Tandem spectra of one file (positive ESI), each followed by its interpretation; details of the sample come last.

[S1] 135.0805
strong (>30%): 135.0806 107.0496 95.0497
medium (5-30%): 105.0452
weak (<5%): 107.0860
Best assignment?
Ion formula C9H11O+; adduct and structure open. Elutes at 445 s.
Annotated peaks: 135.0806 = C9H11O+ precursor; 107.0860 = C8H11+; 107.0496 = C7H7O+; 95.0497 = C6H7O+

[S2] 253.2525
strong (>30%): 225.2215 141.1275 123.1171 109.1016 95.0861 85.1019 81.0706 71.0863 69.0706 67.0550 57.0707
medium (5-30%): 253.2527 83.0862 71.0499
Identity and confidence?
Ion formula C17H33O+; adduct and structure open. Elutes at 413 s.
Annotated peaks: 253.2527 = C17H33O+ precursor; 225.2215 = C15H29O+; 141.1275 = C9H17O+; 109.1016 = C8H13+; 95.0861 = C7H11+; 85.1019 = C6H13+; 83.0862 = C6H11+; 81.0706 = C6H9+; 71.0863 = C5H11+; 71.0499 = C4H7O+; 69.0706 = C5H9+; 67.0550 = C5H7+; 57.0707 = C4H9+
Possible structures for C17H34O2 [M+H-H2O]+ (probability): 4-hydroxyheptadecan-6-one, CCCCCCCCCCCC(=O)CC(O)CCC 0.17; FA 17:0, CCCCCCCCCCCCCCCCC(=O)O 0.03; 1-hydroxyheptadecan-4-one, CCCCCCCCCCCCCC(=O)CCCO 0.03; something else 0.77

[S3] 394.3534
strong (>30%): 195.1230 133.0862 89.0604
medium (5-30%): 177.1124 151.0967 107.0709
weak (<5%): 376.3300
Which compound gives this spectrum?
Likely formula C21H44O5 ([M+NH4]+, ion C21H48NO5+). Elutes at 446 s.
Annotated peaks: 195.1230 = C8H19O5+; 151.0967 = C6H15O4+; 107.0709 = C4H11O3+
Possible structures for C21H44O5 [M+NH4]+ (probability): 2-[2-[2-(2-tridecoxyethoxy)ethoxy]ethoxy]ethanol, CCCCCCCCCCCCCOCCOCCOCCOCCO 0.13; 2-[2-[2-(2-tridecan-7-yloxyethoxy)ethoxy]ethoxy]ethanol, CCCCCCC(CCCCCC)OCCOCCOCCOCCO 0.06; CCCCCCCCCCCC(C)OCCOCCOCCOCCO (in silico) 0.04; something else 0.77

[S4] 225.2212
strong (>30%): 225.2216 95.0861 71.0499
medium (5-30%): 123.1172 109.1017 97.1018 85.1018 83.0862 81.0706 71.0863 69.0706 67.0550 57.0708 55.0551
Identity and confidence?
Ion formula C15H29O+; adduct and structure open. Elutes at 414 s.
Annotated peaks: 225.2216 = C15H29O+ precursor; 109.1017 = C8H13+; 97.1018 = C7H13+; 95.0861 = C7H11+; 85.1018 = C6H13+; 83.0862 = C6H11+; 81.0706 = C6H9+; 71.0863 = C5H11+; 71.0499 = C4H7O+; 69.0706 = C5H9+; 67.0550 = C5H7+; 57.0708 = C4H9+; 55.0551 = C4H7+
Possible structures (probability): pentadec-2-en-4-one, CC=CC(=O)CCCCCCCCCCC as [M+H]+ 0.08; 2-hydroxypentadecan-4-one, CCCCCCCCCCCC(=O)CC(C)O as [M+H-H2O]+ 0.04; 1-hydroxypentadecan-4-one, CCCCCCCCCCCC(=O)CCCO as [M+H-H2O]+ 0.03; pentadec-3-en-2-one, CCCCCCCCCCCC=CC(C)=O as [M+H]+ 0.03; something else 0.82

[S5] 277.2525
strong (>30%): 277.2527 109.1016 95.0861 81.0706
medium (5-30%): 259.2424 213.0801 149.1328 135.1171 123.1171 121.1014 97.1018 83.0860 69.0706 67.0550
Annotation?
Ion formula C19H33O+; adduct and structure open. Elutes at 440 s.
Annotated peaks: 277.2527 = C19H33O+ precursor; 259.2424 = C19H31+; 149.1328 = C11H17+; 135.1171 = C10H15+; 109.1016 = C8H13+; 97.1018 = C7H13+; 95.0861 = C7H11+; 83.0860 = C6H11+; 81.0706 = C6H9+; 69.0706 = C5H9+; 67.0550 = C5H7+

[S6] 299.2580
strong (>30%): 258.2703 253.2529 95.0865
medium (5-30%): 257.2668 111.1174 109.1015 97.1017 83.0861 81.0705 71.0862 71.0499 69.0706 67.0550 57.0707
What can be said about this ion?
Ion formula C18H35O3+; adduct and structure open. Elutes at 457 s.
Annotated peaks: 253.2529 = C17H33O+; 111.1174 = C8H15+; 109.1015 = C8H13+; 97.1017 = C7H13+; 95.0865 = C7H11+; 83.0861 = C6H11+; 81.0705 = C6H9+; 71.0862 = C5H11+; 71.0499 = C4H7O+; 69.0706 = C5H9+; 67.0550 = C5H7+; 57.0707 = C4H9+
Possible structures (probability): FA 18:1+1O, CCCCCCCCC1OC1CCCCCCCC(=O)O as [M+H]+ 0.11; 6,7-dihydroxyoctadecanoic acid, CCCCCCCCCCCC(O)C(O)CCCCC(=O)O as [M+H-H2O]+ 0.04; 2,12-dihydroxyoctadecanoic acid, CCCCCCC(O)CCCCCCCCCC(O)C(=O)O as [M+H-H2O]+ 0.04; something else 0.81

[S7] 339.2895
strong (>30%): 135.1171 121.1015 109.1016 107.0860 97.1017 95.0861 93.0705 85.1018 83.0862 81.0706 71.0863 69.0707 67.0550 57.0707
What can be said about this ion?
Likely formula C21H40O4 ([M+H-H2O]+, ion C21H39O3+). Class: Glycerolipids. Elutes at 454 s.
Annotated peaks: 135.1171 = C10H15+; 109.1016 = C8H13+; 107.0860 = C8H11+; 97.1017 = C7H13+; 95.0861 = C7H11+; 93.0705 = C7H9+; 85.1018 = C6H13+; 83.0862 = C6H11+; 81.0706 = C6H9+; 71.0863 = C5H11+; 69.0707 = C5H9+; 67.0550 = C5H7+; 57.0707 = C4H9+

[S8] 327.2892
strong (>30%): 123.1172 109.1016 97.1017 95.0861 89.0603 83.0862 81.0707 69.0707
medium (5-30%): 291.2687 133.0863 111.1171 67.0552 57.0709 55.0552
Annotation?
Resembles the [M+H-H2O]+ spectrum of MG 18:1 (m/z 339.2894); the precursor differs by -C. That gives C20H39O3+. Treat the relationship as a lead only. Elutes at 461 s.
Annotated peaks: 111.1171 = C8H15+; 109.1016 = C8H13+; 97.1017 = C7H13+; 95.0861 = C7H11+; 83.0862 = C6H11+; 81.0707 = C6H9+; 69.0707 = C5H9+; 67.0552 = C5H7+; 57.0709 = C4H9+; 55.0552 = C4H7+

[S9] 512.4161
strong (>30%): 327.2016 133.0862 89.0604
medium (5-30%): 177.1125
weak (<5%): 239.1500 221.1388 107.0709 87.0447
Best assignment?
Likely formula C26H54O8 ([M+NH4]+, ion C26H58NO8+). Elutes at 418 s.
Annotated peaks: 177.1125 = C8H17O4+; 133.0862 = C6H13O3+; 89.0604 = C4H9O2+
Possible structures for C26H54O8 [M+NH4]+ (probability): Dodecylheptaglycol, CCCCCCCCCCCCOCCOCCOCCOCCOCCOCCOCCO 0.30; CCCCCCCCCCC(C)OCCOCCOCCOCCOCCOCCOCCO (in silico) 0.05; something else 0.65

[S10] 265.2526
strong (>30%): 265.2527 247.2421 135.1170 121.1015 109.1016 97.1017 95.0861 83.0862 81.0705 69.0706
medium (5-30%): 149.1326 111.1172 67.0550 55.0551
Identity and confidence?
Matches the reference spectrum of FA 18:1: C18H34O2, ion [M+H-H2O]+. Elutes at 411 s.
Annotated peaks: 265.2527 = C18H33O+ precursor; 247.2421 = C18H31+; 149.1326 = C11H17+; 135.1170 = C10H15+; 111.1172 = C8H15+; 109.1016 = C8H13+; 97.1017 = C7H13+; 95.0861 = C7H11+; 83.0862 = C6H11+; 81.0705 = C6H9+; 69.0706 = C5H9+; 67.0550 = C5H7+; 55.0551 = C4H7+

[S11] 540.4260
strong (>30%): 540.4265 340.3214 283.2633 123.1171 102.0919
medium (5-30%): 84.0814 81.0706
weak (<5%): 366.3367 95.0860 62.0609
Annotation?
Likely formula C31H57NO6 ([M+H]+, ion C31H58NO6+). Class: Fatty Acyls. Elutes at 429 s.
Annotated peaks: 540.4265 = C31H58NO6+ precursor; 340.3214 = C21H42NO2+; 102.0919 = C5H12NO+; 84.0814 = C5H10N+; 81.0706 = C6H9+; 62.0609 = C2H8NO+
Possible structures for C31H57NO6 [M+H]+ (probability): CCCCCCCCCCCCCCCC(=O)OCCN1C(C)(C)CC(OC(=O)CCC(=O)O)CC1(C)C (in silico) 0.23; something else 0.77

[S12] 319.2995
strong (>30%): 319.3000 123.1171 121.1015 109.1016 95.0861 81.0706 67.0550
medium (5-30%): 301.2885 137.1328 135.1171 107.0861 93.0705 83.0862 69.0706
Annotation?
Ion formula C22H39O+; adduct and structure open. Elutes at 439 s.
Annotated peaks: 319.3000 = C22H39O+ precursor; 137.1328 = C10H17+; 135.1171 = C10H15+; 109.1016 = C8H13+; 107.0861 = C8H11+; 95.0861 = C7H11+; 93.0705 = C7H9+; 83.0862 = C6H11+; 81.0706 = C6H9+; 69.0706 = C5H9+; 67.0550 = C5H7+

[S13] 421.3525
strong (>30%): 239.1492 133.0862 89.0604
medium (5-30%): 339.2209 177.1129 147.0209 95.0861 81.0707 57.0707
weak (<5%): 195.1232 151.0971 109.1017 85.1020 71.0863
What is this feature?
Likely formula C23H48O6 ([M+H]+, ion C23H49O6+). Elutes at 445 s.
Annotated peaks: 239.1492 = C10H23O6+; 109.1017 = C8H13+; 95.0861 = C7H11+; 85.1020 = C6H13+; 81.0707 = C6H9+; 57.0707 = C4H9+
Possible structures for C23H48O6 [M+H]+ (probability): 2-[2-[2-[2-(2-tridecoxyethoxy)ethoxy]ethoxy]ethoxy]ethanol, CCCCCCCCCCCCCOCCOCCOCCOCCOCCO 0.16; CCCCCCCCCCCC(C)OCCOCCOCCOCCOCCO (in silico) 0.08; something else 0.76

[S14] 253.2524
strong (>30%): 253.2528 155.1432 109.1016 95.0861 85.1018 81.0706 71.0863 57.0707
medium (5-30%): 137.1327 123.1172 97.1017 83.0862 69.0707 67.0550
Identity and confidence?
Ion formula C17H33O+; adduct and structure open. Elutes at 433 s.
Annotated peaks: 253.2528 = C17H33O+ precursor; 155.1432 = C10H19O+; 137.1327 = C10H17+; 109.1016 = C8H13+; 97.1017 = C7H13+; 95.0861 = C7H11+; 85.1018 = C6H13+; 83.0862 = C6H11+; 81.0706 = C6H9+; 71.0863 = C5H11+; 69.0707 = C5H9+; 67.0550 = C5H7+; 57.0707 = C4H9+

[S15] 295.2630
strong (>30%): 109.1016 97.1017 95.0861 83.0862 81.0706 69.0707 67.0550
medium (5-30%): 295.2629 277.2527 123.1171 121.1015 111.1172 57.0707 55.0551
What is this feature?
Ion formula C19H35O2+; adduct and structure open. Elutes at 439 s.
Annotated peaks: 295.2629 = C19H35O2+ precursor; 111.1172 = C8H15+; 109.1016 = C8H13+; 97.1017 = C7H13+; 95.0861 = C7H11+; 83.0862 = C6H11+; 81.0706 = C6H9+; 69.0707 = C5H9+; 67.0550 = C5H7+; 57.0707 = C4H9+; 55.0551 = C4H7+

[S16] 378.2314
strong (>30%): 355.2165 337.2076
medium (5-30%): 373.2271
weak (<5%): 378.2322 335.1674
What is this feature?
Not annotated. Elutes at 423 s.

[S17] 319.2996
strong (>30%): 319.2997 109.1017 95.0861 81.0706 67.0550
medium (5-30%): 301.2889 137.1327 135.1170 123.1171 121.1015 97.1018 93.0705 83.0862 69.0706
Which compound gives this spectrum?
Ion formula C22H39O+; adduct and structure open. Class: Fatty Acyls. Elutes at 462 s.
Annotated peaks: 319.2997 = C22H39O+ precursor; 137.1327 = C10H17+; 135.1170 = C10H15+; 109.1017 = C8H13+; 97.1018 = C7H13+; 95.0861 = C7H11+; 93.0705 = C7H9+; 83.0862 = C6H11+; 81.0706 = C6H9+; 69.0706 = C5H9+; 67.0550 = C5H7+

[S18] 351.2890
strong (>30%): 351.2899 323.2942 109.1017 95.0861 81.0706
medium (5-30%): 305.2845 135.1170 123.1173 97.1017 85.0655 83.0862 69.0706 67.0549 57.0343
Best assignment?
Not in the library, but it fragments like FA 20:2 offset by +42.0106 = +C2H2O. That gives C22H38O3 ([M+H]+). The formula is firmer than the structure. Elutes at 440 s.
Annotated peaks: 351.2899 = C22H39O3+ precursor; 135.1170 = C10H15+; 109.1017 = C8H13+; 97.1017 = C7H13+; 95.0861 = C7H11+; 85.0655 = C5H9O+; 83.0862 = C6H11+; 81.0706 = C6H9+; 67.0549 = C5H7+

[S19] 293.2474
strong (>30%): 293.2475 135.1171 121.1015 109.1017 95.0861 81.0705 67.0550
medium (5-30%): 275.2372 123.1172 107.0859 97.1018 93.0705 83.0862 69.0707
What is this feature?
Ion formula C19H33O2+; adduct and structure open. Elutes at 416 s.
Annotated peaks: 293.2475 = C19H33O2+ precursor; 275.2372 = C19H31O+; 135.1171 = C10H15+; 109.1017 = C8H13+; 107.0859 = C8H11+; 97.1018 = C7H13+; 95.0861 = C7H11+; 93.0705 = C7H9+; 83.0862 = C6H11+; 81.0705 = C6H9+; 69.0707 = C5H9+; 67.0550 = C5H7+

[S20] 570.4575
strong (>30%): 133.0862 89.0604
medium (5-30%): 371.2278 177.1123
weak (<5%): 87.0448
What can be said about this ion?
Likely formula C29H60O9 ([M+NH4]+, ion C29H64NO9+). Elutes at 437 s.
Annotated peaks: 177.1123 = C8H17O4+; 133.0862 = C6H13O3+; 89.0604 = C4H9O2+
Possible structures for C29H60O9 [M+NH4]+ (probability): CCCCCCCCCCCC(C)OCCOCCOCCOCCOCCOCCOCCOCCO 0.26; CCCCCCCCCCCCCOCCOCCOCCOCCOCCOCCOCCOCCO 0.14; CCCCCCCCCCC(CC)OCCOCCOCCOCCOCCOCCOCCOCCO (in silico) 0.04; CCCCCCC(CCCCCC)OCCOCCOCCOCCOCCOCCOCCOCCO (in silico) 0.03; something else 0.53

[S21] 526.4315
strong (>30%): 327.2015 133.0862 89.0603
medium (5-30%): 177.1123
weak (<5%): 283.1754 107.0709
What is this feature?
Likely formula C27H56O8 ([M+NH4]+, ion C27H60NO8+). Elutes at 441 s.
Possible structures for C27H56O8 [M+NH4]+ (probability): CCCCCCCCCCCCCOCCOCCOCCOCCOCCOCCOCCO 0.19; CCCCCCCCCCCC(C)OCCOCCOCCOCCOCCOCCOCCO (in silico) 0.10; something else 0.71

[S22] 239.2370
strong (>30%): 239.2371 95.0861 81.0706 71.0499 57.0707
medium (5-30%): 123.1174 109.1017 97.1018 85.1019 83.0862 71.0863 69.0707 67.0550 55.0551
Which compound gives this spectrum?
Ion formula C16H31O+; adduct and structure open. Elutes at 437 s.
Annotated peaks: 239.2371 = C16H31O+ precursor; 109.1017 = C8H13+; 97.1018 = C7H13+; 95.0861 = C7H11+; 85.1019 = C6H13+; 83.0862 = C6H11+; 81.0706 = C6H9+; 71.0863 = C5H11+; 71.0499 = C4H7O+; 69.0707 = C5H9+; 67.0550 = C5H7+; 57.0707 = C4H9+; 55.0551 = C4H7+

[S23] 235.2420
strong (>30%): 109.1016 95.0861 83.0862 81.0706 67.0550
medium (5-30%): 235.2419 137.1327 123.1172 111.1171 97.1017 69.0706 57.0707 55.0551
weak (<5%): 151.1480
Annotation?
Ion formula C17H31+; adduct and structure open. Elutes at 442 s.
Annotated peaks: 235.2419 = C17H31+ precursor; 137.1327 = C10H17+; 111.1171 = C8H15+; 109.1016 = C8H13+; 97.1017 = C7H13+; 95.0861 = C7H11+; 83.0862 = C6H11+; 81.0706 = C6H9+; 69.0706 = C5H9+; 67.0550 = C5H7+; 57.0707 = C4H9+; 55.0551 = C4H7+
Possible structures (probability): heptadeca-8,10-dien-7-ol, CCCCCCC=CC=CC(O)CCCCCC as [M+H-H2O]+ 0.14; heptadeca-9,11-dien-8-ol, CCCCCC=CC=CC(O)CCCCCCC as [M+H-H2O]+ 0.14; heptadeca-7,9-dien-6-ol, CCCCCCCC=CC=CC(O)CCCCC as [M+H-H2O]+ 0.13; 3Z,6Z,9Z-Heptadecatriene, CCC=CCC=CCC=CCCCCCCC as [M+H]+ 0.08; something else 0.51

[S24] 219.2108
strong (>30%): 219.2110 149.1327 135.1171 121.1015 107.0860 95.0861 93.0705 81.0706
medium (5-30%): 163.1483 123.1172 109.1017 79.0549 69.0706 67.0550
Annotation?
Ion formula C16H27+; adduct and structure open. Elutes at 426 s.
Annotated peaks: 219.2110 = C16H27+ precursor; 163.1483 = C12H19+; 149.1327 = C11H17+; 135.1171 = C10H15+; 109.1017 = C8H13+; 107.0860 = C8H11+; 95.0861 = C7H11+; 93.0705 = C7H9+; 81.0706 = C6H9+; 79.0549 = C6H7+; 69.0706 = C5H9+; 67.0550 = C5H7+

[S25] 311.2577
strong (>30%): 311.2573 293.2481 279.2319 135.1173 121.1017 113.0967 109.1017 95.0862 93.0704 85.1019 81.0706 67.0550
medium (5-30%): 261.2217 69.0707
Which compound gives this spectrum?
No confident match or formula. Elutes at 424 s.

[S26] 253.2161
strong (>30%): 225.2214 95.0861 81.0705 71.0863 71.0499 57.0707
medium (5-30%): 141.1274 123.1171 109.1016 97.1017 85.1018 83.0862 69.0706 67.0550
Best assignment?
Ion formula C16H29O2+; adduct and structure open. Elutes at 415 s.
Annotated peaks: 225.2214 = C15H29O+; 141.1274 = C9H17O+; 109.1016 = C8H13+; 97.1017 = C7H13+; 95.0861 = C7H11+; 85.1018 = C6H13+; 83.0862 = C6H11+; 81.0705 = C6H9+; 71.0863 = C5H11+; 71.0499 = C4H7O+; 69.0706 = C5H9+; 67.0550 = C5H7+; 57.0707 = C4H9+

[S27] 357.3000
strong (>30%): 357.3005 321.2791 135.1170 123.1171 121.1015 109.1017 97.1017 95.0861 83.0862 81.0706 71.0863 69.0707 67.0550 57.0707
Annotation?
Lipid MG 18:1 (C21H40O4, [M+H]+); chains and positions are not fixed. Elutes at 454 s.
Annotated peaks: 357.3005 = C21H41O4+ precursor; 135.1170 = C10H15+; 109.1017 = C8H13+; 97.1017 = C7H13+; 95.0861 = C7H11+; 83.0862 = C6H11+; 81.0706 = C6H9+; 71.0863 = C5H11+; 69.0707 = C5H9+; 67.0550 = C5H7+; 57.0707 = C4H9+

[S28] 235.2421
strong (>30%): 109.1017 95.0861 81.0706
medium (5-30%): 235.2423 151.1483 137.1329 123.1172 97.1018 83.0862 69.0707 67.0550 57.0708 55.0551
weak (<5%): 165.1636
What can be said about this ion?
Ion formula C17H31+; adduct and structure open. Elutes at 419 s.
Annotated peaks: 235.2423 = C17H31+ precursor; 165.1636 = C12H21+; 151.1483 = C11H19+; 137.1329 = C10H17+; 109.1017 = C8H13+; 97.1018 = C7H13+; 95.0861 = C7H11+; 83.0862 = C6H11+; 81.0706 = C6H9+; 69.0707 = C5H9+; 67.0550 = C5H7+; 57.0708 = C4H9+; 55.0551 = C4H7+
Possible structures (probability): heptadeca-8,10-dien-7-ol, CCCCCCC=CC=CC(O)CCCCCC as [M+H-H2O]+ 0.14; heptadeca-9,11-dien-8-ol, CCCCCC=CC=CC(O)CCCCCCC as [M+H-H2O]+ 0.14; heptadeca-7,9-dien-6-ol, CCCCCCCC=CC=CC(O)CCCCC as [M+H-H2O]+ 0.13; 3Z,6Z,9Z-Heptadecatriene, CCC=CCC=CCC=CCCCCCCC as [M+H]+ 0.08; something else 0.51

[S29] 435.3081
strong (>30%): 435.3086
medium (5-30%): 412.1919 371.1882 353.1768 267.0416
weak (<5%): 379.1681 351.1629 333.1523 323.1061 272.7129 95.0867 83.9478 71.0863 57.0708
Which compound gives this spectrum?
Not annotated. Elutes at 441 s.

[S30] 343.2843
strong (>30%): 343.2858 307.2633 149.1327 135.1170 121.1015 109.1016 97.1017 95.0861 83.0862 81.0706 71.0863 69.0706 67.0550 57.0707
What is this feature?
Level 3: related to the [M+H]+ ion of 16-hydroxypalmitic acid, O=C(O)CCCCCCCCCCCCCCCO, with +C4H6O (+70.0419 Da). So [M+H]+ of C20H38O4. The scaffold is a hypothesis. Elutes at 436 s.
Annotated peaks: 343.2858 = C20H39O4+ precursor; 149.1327 = C11H17+; 135.1170 = C10H15+; 109.1016 = C8H13+; 97.1017 = C7H13+; 95.0861 = C7H11+; 83.0862 = C6H11+; 81.0706 = C6H9+; 71.0863 = C5H11+; 69.0706 = C5H9+; 67.0550 = C5H7+; 57.0707 = C4H9+

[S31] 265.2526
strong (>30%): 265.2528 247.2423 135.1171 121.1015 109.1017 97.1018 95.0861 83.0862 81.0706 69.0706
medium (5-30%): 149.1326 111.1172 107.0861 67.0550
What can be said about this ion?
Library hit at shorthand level: FA 18:1 | C18H34O2 | [M+H-H2O]+. The chain is known only by its carbons and double bonds. Elutes at 435 s.
Annotated peaks: 265.2528 = C18H33O+ precursor; 247.2423 = C18H31+; 149.1326 = C11H17+; 135.1171 = C10H15+; 111.1172 = C8H15+; 109.1017 = C8H13+; 107.0861 = C8H11+; 97.1018 = C7H13+; 95.0861 = C7H11+; 83.0862 = C6H11+; 81.0706 = C6H9+; 69.0706 = C5H9+; 67.0550 = C5H7+

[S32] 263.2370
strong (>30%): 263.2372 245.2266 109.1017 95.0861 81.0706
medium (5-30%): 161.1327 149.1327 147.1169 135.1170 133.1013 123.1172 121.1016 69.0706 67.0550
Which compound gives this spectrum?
Ion formula C18H31O+; adduct and structure open. Class: Fatty Acyls. Elutes at 436 s.
Annotated peaks: 263.2372 = C18H31O+ precursor; 245.2266 = C18H29+; 161.1327 = C12H17+; 149.1327 = C11H17+; 147.1169 = C11H15+; 135.1170 = C10H15+; 133.1013 = C10H13+; 109.1017 = C8H13+; 95.0861 = C7H11+; 81.0706 = C6H9+; 69.0706 = C5H9+; 67.0550 = C5H7+

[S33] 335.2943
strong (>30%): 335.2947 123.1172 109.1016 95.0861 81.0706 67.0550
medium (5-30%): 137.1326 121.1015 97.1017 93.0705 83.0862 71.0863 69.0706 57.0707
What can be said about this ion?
Ion formula C22H39O2+; adduct and structure open. Elutes at 452 s.
Annotated peaks: 335.2947 = C22H39O2+ precursor; 137.1326 = C10H17+; 109.1016 = C8H13+; 97.1017 = C7H13+; 95.0861 = C7H11+; 93.0705 = C7H9+; 83.0862 = C6H11+; 81.0706 = C6H9+; 71.0863 = C5H11+; 69.0706 = C5H9+; 67.0550 = C5H7+; 57.0707 = C4H9+

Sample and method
Sample origin: Homo sapiens
MS platform: Q Exactive
Study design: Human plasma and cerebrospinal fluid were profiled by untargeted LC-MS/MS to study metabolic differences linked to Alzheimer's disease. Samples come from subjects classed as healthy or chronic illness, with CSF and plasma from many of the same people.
Sample metadata: material: cerebrospinal fluid; extract: methanol-water (4:1); method: C18 reverse phase, positive mode, Q Exactive; clinical group: healthy
Data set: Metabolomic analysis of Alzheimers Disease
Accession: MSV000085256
